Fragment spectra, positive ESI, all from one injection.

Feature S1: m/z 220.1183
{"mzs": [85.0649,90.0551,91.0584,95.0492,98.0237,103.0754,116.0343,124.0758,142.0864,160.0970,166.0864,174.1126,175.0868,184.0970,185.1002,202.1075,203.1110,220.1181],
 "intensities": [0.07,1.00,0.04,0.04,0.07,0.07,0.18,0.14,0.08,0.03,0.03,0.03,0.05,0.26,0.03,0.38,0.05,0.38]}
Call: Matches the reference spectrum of pantothenic acid. Formula C9H17NO5, ion [M+H]+, structure CC(C)(CO)C(O)C(=O)NCCC(=O)O. No standard was run, so an isomer is possible. Retention 0.6 min.
Peak assignments: m/z 220.1181 C9H18NO5+ precursor; m/z 202.1075 C9H16NO4+ (H2O lost); m/z 184.0970 C9H14NO3+ (2 H2O lost); m/z 174.1126 C8H16NO3+ (CH2O2 lost); m/z 166.0864 C9H12NO2+ (3 H2O lost); m/z 160.0970 C7H14NO3+ (piece *CNC(=O)C(O)C(C)(C)CO); m/z 142.0864 C7H12NO2+ (C2H6O3 lost); m/z 124.0758 C7H10NO+ (C2H8O4 lost); m/z 116.0343 C4H6NO3+ (piece *C(=O)NCCC(=O)O); m/z 103.0754 C5H11O2+ (piece *C(O)C(C)(C)CO); m/z 98.0237 C4H4NO2+; m/z 95.0492 C6H7O+; m/z 90.0551 C3H8NO2+; m/z 85.0649 C5H9O+

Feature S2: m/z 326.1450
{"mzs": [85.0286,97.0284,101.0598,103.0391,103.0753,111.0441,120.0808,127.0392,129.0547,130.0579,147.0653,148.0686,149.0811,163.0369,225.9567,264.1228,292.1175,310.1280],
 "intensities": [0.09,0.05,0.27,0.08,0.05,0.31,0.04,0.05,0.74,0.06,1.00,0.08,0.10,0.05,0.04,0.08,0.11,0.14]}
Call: C12H24NO9+; most likely C12H20O9 as [M+NH4]+. No structure assigned. (p = 0.97). Retention 0.6 min.
Peak assignments: m/z 149.0811 C6H13O4+; m/z 147.0653 C6H11O4+; m/z 129.0547 C6H9O3+; m/z 127.0392 C6H7O3+; m/z 111.0441 C6H7O2+; m/z 103.0753 C5H11O2+; m/z 103.0391 C4H7O3+; m/z 101.0598 C5H9O2+; m/z 97.0284 C5H5O2+; m/z 85.0286 C4H5O2+

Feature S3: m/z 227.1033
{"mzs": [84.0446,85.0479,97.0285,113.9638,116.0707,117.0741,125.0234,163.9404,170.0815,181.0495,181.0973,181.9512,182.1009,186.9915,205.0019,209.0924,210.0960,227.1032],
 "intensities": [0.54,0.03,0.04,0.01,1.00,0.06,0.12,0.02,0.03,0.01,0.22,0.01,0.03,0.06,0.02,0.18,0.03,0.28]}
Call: C10H14N2O4, [M+H]+: PyroGlu-Pro or an isomer (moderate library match). C1CCC(C(=O)O)N1C(=O)C1CCC(=O)N1. Class: Carboxylic acids and derivatives. Retention 0.6 min.
Peak assignments: m/z 227.1032 C10H15N2O4+ precursor; m/z 209.0924 C10H13N2O3+ (H2O lost); m/z 181.0973 C9H13N2O2+ (CH2O2 lost); m/z 116.0707 C5H10NO2+; m/z 84.0446 C4H6NO+

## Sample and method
Sample origin: Zea mays with Bacillus subtilis
Instrument: Q-Exactive
Preparation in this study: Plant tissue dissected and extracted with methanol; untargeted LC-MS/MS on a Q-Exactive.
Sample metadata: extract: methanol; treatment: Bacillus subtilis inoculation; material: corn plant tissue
Project: Corn-Bacillus Interaction V
